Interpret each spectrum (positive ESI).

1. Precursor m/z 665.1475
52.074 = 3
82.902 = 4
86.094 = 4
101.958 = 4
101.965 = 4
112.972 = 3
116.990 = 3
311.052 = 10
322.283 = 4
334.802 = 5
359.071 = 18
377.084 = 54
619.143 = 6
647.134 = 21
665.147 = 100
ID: Likely formula C31H30O15 ([M+Na]+, ion C31H30NaO15+). RT = 270 s.
Peak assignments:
311.052: C15H12NaO6+
377.084: C16H18NaO9+
619.143: C30H28NaO13+ (loss of CH2O2)
665.147: C31H30NaO15+ precursor

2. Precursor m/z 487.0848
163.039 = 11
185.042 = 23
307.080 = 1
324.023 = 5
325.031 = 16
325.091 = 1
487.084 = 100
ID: [M+Na]+ of C21H20O12: Hyperoside, O=c1c(OC2OC(CO)C(O)C(O)C2O)c(-c2ccc(O)c(O)c2)oc2cc(O)cc(O)c12, or an isomer much like it. Likely class: Flavonoids. RT = 271 s.
Peak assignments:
163.039: C9H7O3+
185.042: C6H10NaO5+
307.080: C15H15O7+ (loss of C6H5NaO5)
325.031: C15H10NaO7+ (loss of C6H10O5)
487.084: C21H20NaO12+ precursor
Ranked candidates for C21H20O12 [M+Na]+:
0.30 Hyperoside, O=c1c(OC2OC(CO)C(O)C(O)C2O)c(-c2ccc(O)c(O)c2)oc2cc(O)cc(O)c12
0.09 Isoquercitroside, O=c1c(OC2OC(C(O)CO)C(O)C2O)c(-c2ccc(O)c(O)c2)oc2cc(O)cc(O)c12
0.03 O=c1c(OC2OC(CO)C(O)C(O)C2O)c(-c2cc(O)cc(O)c2)oc2cc(O)cc(O)c12
0.58 other

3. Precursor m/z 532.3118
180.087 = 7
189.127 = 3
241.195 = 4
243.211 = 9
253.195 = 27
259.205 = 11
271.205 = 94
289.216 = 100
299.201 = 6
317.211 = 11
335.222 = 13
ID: C26H42O10, [M+NH4]+: CC1(CCOC2OC(CO)C(O)C(O)C2O)CCC23OC2(C1)C(O)CC1C(C)(C(=O)O)CCCC13C or an isomer (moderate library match). Class: Lipids and lipid-like molecules > Fatty Acyls. RT = 271 s.
Peak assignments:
253.195: C19H25+
271.205: C19H27O+
289.216: C19H29O2+
335.222: C20H31O4+ (loss of C6H15NO6)

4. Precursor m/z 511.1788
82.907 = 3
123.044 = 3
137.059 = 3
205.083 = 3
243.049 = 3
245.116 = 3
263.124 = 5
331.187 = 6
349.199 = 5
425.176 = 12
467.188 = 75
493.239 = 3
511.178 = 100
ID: Likely formula C22H32O12 ([M+Na]+, ion C22H32NaO12+). RT = 273 s.
Peak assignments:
263.124: C13H20NaO4+
331.187: C18H28NaO4+ (loss of C4H4O8)
349.199: C18H30NaO5+ (loss of C4H2O7)
467.188: C21H32NaO10+ (loss of CO2)
511.178: C22H32NaO12+ precursor

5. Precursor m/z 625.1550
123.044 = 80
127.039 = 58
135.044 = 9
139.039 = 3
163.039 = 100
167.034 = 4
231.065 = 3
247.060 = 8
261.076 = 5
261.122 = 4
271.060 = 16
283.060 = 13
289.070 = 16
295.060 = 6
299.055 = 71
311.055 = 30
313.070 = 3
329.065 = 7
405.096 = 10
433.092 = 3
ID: Likely formula C31H28O14 ([M+H]+, ion C31H29O14+). RT = 274 s.
Peak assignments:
123.044: C7H7O2+
127.039: C6H7O3+
135.044: C8H7O2+
163.039: C9H7O3+
247.060: C13H11O5+
261.076: C14H13O5+
271.060: C15H11O5+
283.060: C16H11O5+
289.070: C15H13O6+
295.060: C17H11O5+
299.055: C16H11O6+
311.055: C17H11O6+
329.065: C17H13O7+
405.096: C23H17O7+

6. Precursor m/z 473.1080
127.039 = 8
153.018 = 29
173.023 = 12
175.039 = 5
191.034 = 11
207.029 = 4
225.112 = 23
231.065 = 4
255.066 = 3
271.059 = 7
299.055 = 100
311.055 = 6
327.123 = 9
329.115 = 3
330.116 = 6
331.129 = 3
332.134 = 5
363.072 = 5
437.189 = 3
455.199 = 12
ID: Tentative composition C23H21O11+. RT = 274 s.
Peak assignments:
127.039: C6H7O3+
153.018: C7H5O4+
175.039: C10H7O3+
191.034: C10H7O4+
207.029: C10H7O5+
231.065: C13H11O4+
271.059: C15H11O5+
299.055: C16H11O6+ (loss of C7H10O5)
311.055: C17H11O6+ (loss of C6H10O5)
327.123: C19H19O5+ (loss of C4H2O6)
363.072: C17H15O9+ (loss of C6H6O2)

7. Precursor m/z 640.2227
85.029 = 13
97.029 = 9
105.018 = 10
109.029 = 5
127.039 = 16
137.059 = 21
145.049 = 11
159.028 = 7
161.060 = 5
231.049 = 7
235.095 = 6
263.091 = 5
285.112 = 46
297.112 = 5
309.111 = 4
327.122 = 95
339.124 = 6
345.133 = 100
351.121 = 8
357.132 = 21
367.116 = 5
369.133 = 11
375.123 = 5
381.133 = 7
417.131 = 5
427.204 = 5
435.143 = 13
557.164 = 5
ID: Likely formula C29H34O15 ([M+NH4]+, ion C29H38NO15+). RT = 284 s.
Peak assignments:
85.029: C4H5O2+
97.029: C5H5O2+
105.018: C3H5O4+
109.029: C6H5O2+
127.039: C6H7O3+
137.059: C8H9O2+
145.049: C6H9O4+
159.028: C6H7O5+
161.060: C10H9O2+
231.049: C9H11O7+
263.091: C14H15O5+
285.112: C17H17O4+
297.112: C18H17O4+
327.122: C19H19O5+
339.124: C20H19O5+
345.133: C19H21O6+
369.133: C21H21O6+
381.133: C22H21O6+
557.164: C28H29O12+ (loss of CH9NO3)

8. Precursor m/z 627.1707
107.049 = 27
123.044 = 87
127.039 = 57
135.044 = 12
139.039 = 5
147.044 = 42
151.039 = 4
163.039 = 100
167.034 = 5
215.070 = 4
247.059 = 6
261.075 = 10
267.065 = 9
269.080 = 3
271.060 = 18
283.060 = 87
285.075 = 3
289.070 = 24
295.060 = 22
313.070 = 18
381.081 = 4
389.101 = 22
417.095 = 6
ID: Ion formula C31H31O14+; adduct and structure open. RT = 286 s.
Peak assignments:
107.049: C7H7O+
123.044: C7H7O2+
127.039: C6H7O3+
135.044: C8H7O2+
139.039: C7H7O3+
147.044: C9H7O2+
151.039: C8H7O3+
163.039: C9H7O3+
167.034: C8H7O4+
247.059: C13H11O5+
261.075: C14H13O5+
267.065: C16H11O4+
271.060: C15H11O5+
283.060: C16H11O5+
289.070: C15H13O6+
295.060: C17H11O5+
313.070: C17H13O6+

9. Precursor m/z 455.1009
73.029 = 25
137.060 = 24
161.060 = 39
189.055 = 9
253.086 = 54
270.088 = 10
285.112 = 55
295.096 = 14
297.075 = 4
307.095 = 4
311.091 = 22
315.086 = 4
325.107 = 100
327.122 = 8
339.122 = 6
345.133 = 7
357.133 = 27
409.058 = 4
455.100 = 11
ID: Ion C20H23O10S+; neutral C20H22O10S, RDBE 10; structure open. RT = 291 s.
Peak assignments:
73.029: C3H5O2+
137.060: C8H9O2+
161.060: C10H9O2+
189.055: C11H9O3+
253.086: C16H13O3+
270.088: C16H14O4+•
285.112: C17H17O4+ (loss of C3H6O6S)
295.096: C18H15O4+ (loss of C2H8O6S)
311.091: C18H15O5+ (loss of C2H8O5S)
325.107: C19H17O5+ (loss of CH6O5S)
327.122: C19H19O5+ (loss of CH4O5S)
345.133: C19H21O6+ (loss of CH2O4S)
357.133: C20H21O6+ (loss of H2O4S)
455.100: C20H23O10S+ precursor

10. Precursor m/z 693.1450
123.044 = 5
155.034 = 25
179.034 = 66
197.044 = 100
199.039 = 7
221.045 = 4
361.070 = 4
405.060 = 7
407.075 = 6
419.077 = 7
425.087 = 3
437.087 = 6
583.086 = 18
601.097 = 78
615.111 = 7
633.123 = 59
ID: Likely formula C34H28O16 ([M+H]+, ion C34H29O16+). RT = 292 s.
Peak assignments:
123.044: C7H7O2+
155.034: C7H7O4+
179.034: C9H7O4+
197.044: C9H9O5+
199.039: C12H7O3+
361.070: C21H13O6+
405.060: C22H13O8+
407.075: C22H15O8+
419.077: C23H15O8+
437.087: C23H17O9+
583.086: C31H19O12+ (loss of C3H10O4)
601.097: C31H21O13+ (loss of C3H8O3)
633.123: C32H25O14+ (loss of C2H4O2)

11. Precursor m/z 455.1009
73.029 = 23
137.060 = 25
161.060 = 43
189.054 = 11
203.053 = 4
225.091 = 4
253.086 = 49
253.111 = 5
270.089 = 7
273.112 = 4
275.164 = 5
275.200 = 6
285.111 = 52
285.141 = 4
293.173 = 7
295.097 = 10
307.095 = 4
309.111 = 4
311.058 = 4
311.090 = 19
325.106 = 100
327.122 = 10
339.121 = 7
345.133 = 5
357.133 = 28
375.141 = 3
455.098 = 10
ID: Unknown. RT = 294 s

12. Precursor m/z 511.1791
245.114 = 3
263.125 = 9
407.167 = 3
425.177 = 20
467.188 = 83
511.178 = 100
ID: Likely formula C22H32O12 ([M+Na]+, ion C22H32NaO12+). RT = 304 s.
Peak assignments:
263.125: C13H20NaO4+
425.177: C19H30NaO9+ (loss of C3H2O3)
467.188: C21H32NaO10+ (loss of CO2)
511.178: C22H32NaO12+ precursor

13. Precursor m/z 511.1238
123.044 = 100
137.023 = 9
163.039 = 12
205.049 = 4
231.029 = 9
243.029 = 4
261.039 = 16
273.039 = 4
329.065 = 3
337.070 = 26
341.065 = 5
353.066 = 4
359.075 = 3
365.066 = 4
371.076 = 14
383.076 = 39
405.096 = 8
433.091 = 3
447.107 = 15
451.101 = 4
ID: Ion formula C26H23O11+; adduct and structure open. RT = 308 s.
Peak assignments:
123.044: C7H7O2+
137.023: C7H5O3+
163.039: C9H7O3+
231.029: C12H7O5+
261.039: C13H9O6+
337.070: C19H13O6+ (loss of C7H10O5)
341.065: C18H13O7+ (loss of C8H10O4)
365.066: C20H13O7+ (loss of C6H10O4)
371.076: C19H15O8+ (loss of C7H8O3)
383.076: C20H15O8+ (loss of C6H8O3)
405.096: C23H17O7+ (loss of C3H6O4)
447.107: C25H19O8+ (loss of CH2O2 + H2O)

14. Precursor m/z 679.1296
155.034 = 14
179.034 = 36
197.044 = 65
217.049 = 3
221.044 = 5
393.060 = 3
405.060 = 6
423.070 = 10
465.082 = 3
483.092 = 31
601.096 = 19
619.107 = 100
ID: Formula C33H26O16 ([M+H]+), rings plus double bonds: 21. No structure assigned. RT = 313 s.
Peak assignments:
155.034: C7H7O4+
179.034: C9H7O4+
197.044: C9H9O5+
221.044: C11H9O5+
405.060: C22H13O8+
423.070: C22H15O9+
483.092: C24H19O11+ (loss of C9H8O5)
601.096: C31H21O13+ (loss of C2H6O3)
619.107: C31H23O14+ (loss of C2H4O2)

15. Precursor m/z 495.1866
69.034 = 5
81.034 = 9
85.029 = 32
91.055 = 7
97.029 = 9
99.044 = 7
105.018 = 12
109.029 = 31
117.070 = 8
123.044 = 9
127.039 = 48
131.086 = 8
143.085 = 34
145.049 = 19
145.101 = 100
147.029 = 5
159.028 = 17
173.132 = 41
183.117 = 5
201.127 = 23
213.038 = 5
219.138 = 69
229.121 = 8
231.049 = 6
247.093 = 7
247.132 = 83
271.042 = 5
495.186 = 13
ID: Tentative composition C24H31O11+. RT = 318 s.
Peak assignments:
69.034: C4H5O+
81.034: C5H5O+
85.029: C4H5O2+
91.055: C7H7+
97.029: C5H5O2+
99.044: C5H7O2+
105.018: C3H5O4+
109.029: C6H5O2+
117.070: C9H9+
123.044: C7H7O2+
127.039: C6H7O3+
131.086: C10H11+
143.085: C11H11+
145.049: C6H9O4+
145.101: C11H13+
147.029: C5H7O5+
159.028: C6H7O5+
173.132: C13H17+
183.117: C14H15+
201.127: C14H17O+
219.138: C14H19O2+
229.121: C15H17O2+
231.049: C9H11O7+
247.132: C15H19O3+
495.186: C24H31O11+ precursor

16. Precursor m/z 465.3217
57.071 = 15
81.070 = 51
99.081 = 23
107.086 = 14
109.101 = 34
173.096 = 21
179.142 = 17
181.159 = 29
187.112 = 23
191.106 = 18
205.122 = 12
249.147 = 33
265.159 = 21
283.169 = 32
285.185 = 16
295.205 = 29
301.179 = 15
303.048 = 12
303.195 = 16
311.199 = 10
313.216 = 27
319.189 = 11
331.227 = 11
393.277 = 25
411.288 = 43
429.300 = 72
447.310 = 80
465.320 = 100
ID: Ion formula C27H45O6+; adduct and structure open. Likely class: Steroids and steroid derivatives. RT = 321 s.
Peak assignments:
57.071: C4H9+
81.070: C6H9+
99.081: C6H11O+
107.086: C8H11+
109.101: C8H13+
173.096: C12H13O+
179.142: C12H19O+
181.159: C12H21O+
187.112: C13H15O+
191.106: C12H15O2+
205.122: C13H17O2+
303.195: C19H27O3+ (loss of C8H18O3)
331.227: C21H31O3+ (loss of C6H14O3)
411.288: C27H39O3+ (loss of 3 H2O)
429.300: C27H41O4+ (loss of 2 H2O)
447.310: C27H43O5+ (loss of H2O)
465.320: C27H45O6+ precursor
Ranked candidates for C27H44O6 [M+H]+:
0.47 Ponasterone A, CC(C)CCC(O)C(C)(O)C1CCC2(O)C3=CC(=O)C4CC(O)C(O)CC4(C)C3CCC12C
0.22 Ecdysone, CC(C(O)CCC(C)(C)O)C1CCC2(O)C3=CC(=O)C4CC(O)C(O)CC4(C)C3CCC12C
0.09 CC(C)(O)CCC(O)C(C)(O)C1CCC2C3=CC(=O)C4CC(O)C(O)CC4(C)C3CCC21C
0.22 other

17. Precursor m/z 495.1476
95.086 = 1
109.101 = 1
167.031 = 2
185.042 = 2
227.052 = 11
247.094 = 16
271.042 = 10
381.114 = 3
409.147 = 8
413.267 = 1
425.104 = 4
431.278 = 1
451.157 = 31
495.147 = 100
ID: Likely formula C21H28O12 ([M+Na]+, ion C21H28NaO12+). RT = 330 s.
Peak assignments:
167.031: C6H8NaO4+
185.042: C6H10NaO5+
227.052: C8H12NaO6+
247.094: C12H16NaO4+
271.042: C9H12NaO8+
381.114: C16H22NaO9+ (loss of C5H6O3)
409.147: C18H26NaO9+ (loss of C3H2O3)
451.157: C20H28NaO10+ (loss of CO2)
495.147: C21H28NaO12+ precursor

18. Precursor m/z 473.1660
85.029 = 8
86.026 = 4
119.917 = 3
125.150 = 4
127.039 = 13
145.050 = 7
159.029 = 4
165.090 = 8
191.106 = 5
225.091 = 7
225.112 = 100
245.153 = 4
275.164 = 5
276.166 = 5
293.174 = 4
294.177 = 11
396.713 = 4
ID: Likely formula C21H28O12 ([M+H]+, ion C21H29O12+). Likely class: Organooxygen compounds. RT = 331 s.
Peak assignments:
85.029: C4H5O2+
127.039: C6H7O3+
145.050: C6H9O4+
159.029: C6H7O5+
165.090: C10H13O2+
191.106: C12H15O2+
225.091: C15H13O2+
225.112: C12H17O4+
245.153: C16H21O2+
275.164: C17H23O3+ (loss of C4H6O9)

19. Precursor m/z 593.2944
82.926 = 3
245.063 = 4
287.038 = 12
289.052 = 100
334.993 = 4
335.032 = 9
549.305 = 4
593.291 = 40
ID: Likely formula C29H46O11 ([M+Na]+, ion C29H46NaO11+). Likely class: Prenol lipids. RT = 358 s.
Peak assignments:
287.038: C9H12NaO9+
289.052: C9H14NaO9+
549.305: C28H46NaO9+ (loss of CO2)
593.291: C29H46NaO11+ precursor

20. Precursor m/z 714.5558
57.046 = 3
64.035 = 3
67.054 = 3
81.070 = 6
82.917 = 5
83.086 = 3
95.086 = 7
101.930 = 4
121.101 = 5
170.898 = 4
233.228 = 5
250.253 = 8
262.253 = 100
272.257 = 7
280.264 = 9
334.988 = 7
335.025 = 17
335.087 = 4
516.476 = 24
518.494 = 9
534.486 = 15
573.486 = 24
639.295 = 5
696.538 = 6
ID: Not annotated. RT = 363 s

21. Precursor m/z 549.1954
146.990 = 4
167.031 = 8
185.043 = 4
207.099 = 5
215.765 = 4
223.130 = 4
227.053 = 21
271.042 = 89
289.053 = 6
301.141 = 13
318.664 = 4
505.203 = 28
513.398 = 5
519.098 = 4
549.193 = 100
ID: Level 4: C25H25FN10O2S | [M+H]+. RT = 364 s.
Peak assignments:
207.099: C8H11N6O+
223.130: C9H15N6O+
227.053: C14H11OS+
301.141: C14H17N6O2+
505.203: C24H26FN10S+ (loss of CO2)
549.193: C25H26FN10O2S+ precursor

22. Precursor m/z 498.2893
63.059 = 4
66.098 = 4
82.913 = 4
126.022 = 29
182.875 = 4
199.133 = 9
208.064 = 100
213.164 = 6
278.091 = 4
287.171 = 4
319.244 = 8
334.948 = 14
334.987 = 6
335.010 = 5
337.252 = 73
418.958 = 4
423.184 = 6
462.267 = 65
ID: Ion formula C26H44NO6S+; adduct and structure open. Likely class: Steroids and steroid derivatives. RT = 364 s.
Peak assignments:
126.022: C2H8NO3S+
199.133: C11H19O3+
208.064: C7H14NO4S+
213.164: C16H21+
319.244: C21H35S+ (loss of C5H9NO6)
337.252: C24H33O+ (loss of C2H11NO5S)
462.267: C26H40NO4S+ (loss of 2 H2O)

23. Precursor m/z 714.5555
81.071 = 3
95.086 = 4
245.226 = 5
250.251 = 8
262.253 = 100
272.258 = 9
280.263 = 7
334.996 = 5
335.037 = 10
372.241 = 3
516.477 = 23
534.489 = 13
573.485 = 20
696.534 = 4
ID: Not annotated. RT = 368 s

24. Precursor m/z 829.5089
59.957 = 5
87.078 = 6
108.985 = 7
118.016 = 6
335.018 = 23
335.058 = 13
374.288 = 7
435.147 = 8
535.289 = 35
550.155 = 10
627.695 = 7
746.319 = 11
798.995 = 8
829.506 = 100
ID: Unknown. RT = 385 s

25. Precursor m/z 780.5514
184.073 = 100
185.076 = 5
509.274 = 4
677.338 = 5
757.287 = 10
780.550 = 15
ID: Level 3: PC 36:5 | C44H78NO8P | [M+H]+. RT = 400 s.
Peak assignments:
184.073: C5H15NO4P+
780.550: C44H79NO8P+ precursor

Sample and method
Source: Dryopteris
MS platform: Orbitrap Fusion
Sample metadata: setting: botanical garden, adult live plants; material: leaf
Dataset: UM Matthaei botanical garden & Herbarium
